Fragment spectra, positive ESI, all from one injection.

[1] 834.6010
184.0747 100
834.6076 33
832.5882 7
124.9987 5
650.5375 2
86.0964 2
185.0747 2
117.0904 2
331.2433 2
Fragments are those of a phosphatidylcholine. Mass fits PC 40:6, C48H84NO8P, as [M+H]+. Sum composition; the individual chains are not resolved. Retention time: 12.6 min.

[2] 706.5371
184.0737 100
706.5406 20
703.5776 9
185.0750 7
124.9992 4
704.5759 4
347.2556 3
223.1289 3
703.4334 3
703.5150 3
Level 3: PC 30:0 | C38H76NO8P | [M+H]+. Retention time: 10.3 min.

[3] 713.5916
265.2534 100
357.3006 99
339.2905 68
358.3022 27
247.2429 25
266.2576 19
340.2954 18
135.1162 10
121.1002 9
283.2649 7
Composition C42H81O8+; not identified further. Retention time: 9.9 min.

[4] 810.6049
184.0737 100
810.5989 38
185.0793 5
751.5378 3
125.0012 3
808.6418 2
[M+H]+ of PC 38:4, C46H84NO8P (rule-based lipid annotation). Retention time: 13.6 min.

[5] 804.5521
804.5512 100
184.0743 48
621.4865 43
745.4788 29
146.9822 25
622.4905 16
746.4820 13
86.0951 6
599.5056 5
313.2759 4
Composition C44H80NNaO8P+; not identified further. Likely class: Glycerophospholipids. Retention time: 10.3 min.

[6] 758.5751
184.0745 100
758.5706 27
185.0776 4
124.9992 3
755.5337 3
Level 3: PC 34:2 | C42H80NO8P | [M+H]+. Retention time: 11.2 min.

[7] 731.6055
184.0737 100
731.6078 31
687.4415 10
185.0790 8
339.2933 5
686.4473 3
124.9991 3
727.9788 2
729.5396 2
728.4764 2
[M+H]+ of SM 36:1;O2, C41H83N2O6P (rule-based lipid annotation). Only the total of carbons and double bonds is known. Retention time: 12.3 min.

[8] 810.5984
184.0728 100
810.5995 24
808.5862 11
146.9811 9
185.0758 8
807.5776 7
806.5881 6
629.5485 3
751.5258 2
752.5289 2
C46H85NO8P+; most likely C46H84NO8P as [M+H]+. No structure assigned. Retention time: 12.2 min.

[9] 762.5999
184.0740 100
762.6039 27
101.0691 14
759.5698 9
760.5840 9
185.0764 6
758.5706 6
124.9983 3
Fragments are those of a phosphatidylcholine. Mass fits PC 34:0, C42H84NO8P, as [M+H]+. Only the total of carbons and double bonds is known. Retention time: 12.2 min.

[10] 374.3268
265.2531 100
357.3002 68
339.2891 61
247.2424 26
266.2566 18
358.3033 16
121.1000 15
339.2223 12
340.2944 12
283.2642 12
Lipid MG 18:1 (C21H40O4, [M+NH4]+); chains and positions are not fixed. Retention time: 9.9 min.

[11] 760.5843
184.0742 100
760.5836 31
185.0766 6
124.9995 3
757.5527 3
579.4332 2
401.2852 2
Lipid: PC 34:1 (C42H82NO8P, [M+H]+). Retention time: 9.9 min.

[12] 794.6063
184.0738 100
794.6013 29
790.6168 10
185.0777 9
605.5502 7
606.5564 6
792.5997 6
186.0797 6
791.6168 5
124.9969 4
Level 3: PC O-38:5 | C46H84NO7P | [M+H]+. Retention time: 12.4 min.

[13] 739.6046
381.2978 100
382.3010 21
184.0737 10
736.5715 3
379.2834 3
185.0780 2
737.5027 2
Composition C42H84NaO8+; not identified further. Retention time: 10.6 min.

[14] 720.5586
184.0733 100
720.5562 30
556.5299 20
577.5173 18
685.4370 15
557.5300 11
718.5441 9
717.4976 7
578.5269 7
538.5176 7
Fragments are those of a phosphatidylcholine. Mass fits PC 31:0, C39H78NO8P, as [M+H]+. Only the total of carbons and double bonds is known. Retention time: 12.1 min.

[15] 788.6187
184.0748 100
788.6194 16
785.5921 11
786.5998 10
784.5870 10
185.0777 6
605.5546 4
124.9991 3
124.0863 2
Lipid: PC 36:1 (C44H86NO8P, [M+H]+). Retention time: 11.6 min.

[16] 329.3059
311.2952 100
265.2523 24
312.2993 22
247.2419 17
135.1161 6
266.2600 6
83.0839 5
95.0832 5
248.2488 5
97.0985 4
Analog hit: Methyl 12-hydroxyoctadecanoate | CCCCCCC(O)CCCCCCCCCCC(=O)OC | [M+H]+ | delta +14.0157 | +CH2. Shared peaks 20, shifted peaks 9. So [M+H]+ of C20H40O3. The scaffold is a hypothesis. Retention time: 10.4 min.

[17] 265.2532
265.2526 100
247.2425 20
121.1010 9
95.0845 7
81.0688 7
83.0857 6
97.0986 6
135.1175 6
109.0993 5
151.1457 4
Composition C18H33O+; not identified further. Likely class: Fatty Acyls. May be an in-source fragment. Retention time: 9.9 min.

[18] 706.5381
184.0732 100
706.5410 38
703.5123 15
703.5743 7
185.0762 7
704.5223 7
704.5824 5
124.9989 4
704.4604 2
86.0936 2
PC 30:0, C38H76NO8P, [M+H]+; phosphatidylcholine by its class-specific fragments. Retention time: 11.1 min.

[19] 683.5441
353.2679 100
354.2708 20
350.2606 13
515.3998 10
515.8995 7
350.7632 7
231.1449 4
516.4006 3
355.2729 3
Composition C38H76NaO8+; not identified further. Retention time: 9.5 min.

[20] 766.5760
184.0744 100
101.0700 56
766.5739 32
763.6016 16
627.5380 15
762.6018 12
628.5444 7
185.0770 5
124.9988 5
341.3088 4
[M+H]+ of PC O-36:5, C44H80NO7P (rule-based lipid annotation). Retention time: 11.8 min.

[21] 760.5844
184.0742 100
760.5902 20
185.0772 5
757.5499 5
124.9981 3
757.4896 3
[M+H]+ of PC 34:1, C42H82NO8P (rule-based lipid annotation). Sum composition; the individual chains are not resolved. Retention time: 9.4 min.

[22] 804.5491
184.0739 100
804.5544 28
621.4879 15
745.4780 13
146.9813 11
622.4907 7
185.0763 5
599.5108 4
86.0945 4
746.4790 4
Lipid PC 38:7 (C46H78NO8P, [M+H]+); chains and positions are not fixed. Retention time: 11.3 min.

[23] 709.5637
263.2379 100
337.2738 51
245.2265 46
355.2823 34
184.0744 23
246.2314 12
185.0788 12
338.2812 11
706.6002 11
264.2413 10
Composition C42H77O8+; not identified further. Retention time: 9.2 min.

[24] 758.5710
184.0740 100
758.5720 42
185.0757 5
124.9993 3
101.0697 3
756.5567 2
PC 34:2, C42H80NO8P, [M+H]+; phosphatidylcholine by its class-specific fragments. Retention time: 11.8 min.

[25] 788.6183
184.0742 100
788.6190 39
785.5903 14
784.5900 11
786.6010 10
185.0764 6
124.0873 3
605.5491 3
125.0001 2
Level 3: PC 36:1 | C44H86NO8P | [M+H]+. Sum composition; the individual chains are not resolved. Retention time: 12.0 min.

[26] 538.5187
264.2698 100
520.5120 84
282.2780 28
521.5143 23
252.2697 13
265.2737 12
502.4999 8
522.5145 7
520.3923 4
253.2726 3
[M+H]+ of Cer 18:1;O2/16:0, C34H67NO3 (rule-based lipid annotation). Retention time: 13.8 min.

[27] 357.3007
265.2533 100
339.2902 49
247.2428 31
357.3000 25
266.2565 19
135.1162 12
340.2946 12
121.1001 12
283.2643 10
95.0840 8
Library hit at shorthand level: MG 18:1 | C21H40O4 | [M+H]+. Retention time: 9.9 min.

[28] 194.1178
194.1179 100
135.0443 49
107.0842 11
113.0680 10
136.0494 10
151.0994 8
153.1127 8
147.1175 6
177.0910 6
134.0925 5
C11H16NO2+; most likely C11H15NO2 as [M+H]+. No structure assigned. Retention time: 12.0 min.
Structure candidates for C11H15NO2 [M+H]+, most likely first: 1,3-Benzodioxolylbutanamine, CCC(N)Cc1ccc2c(c1)OCO2 (0.12) | not listed (0.88)

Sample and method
Source: Mus musculus
MS platform: maXis
Preparation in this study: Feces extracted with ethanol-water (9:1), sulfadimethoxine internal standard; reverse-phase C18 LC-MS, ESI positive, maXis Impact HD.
Genotype: Iga knockout
Time: 11 months
Treatment: high-fat diet
Extract: ethanol-water (9:1)
Health: obese no IgA
Method: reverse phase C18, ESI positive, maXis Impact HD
Strain: C57Bl/6
Antibiotics: none
Material: feces
Project: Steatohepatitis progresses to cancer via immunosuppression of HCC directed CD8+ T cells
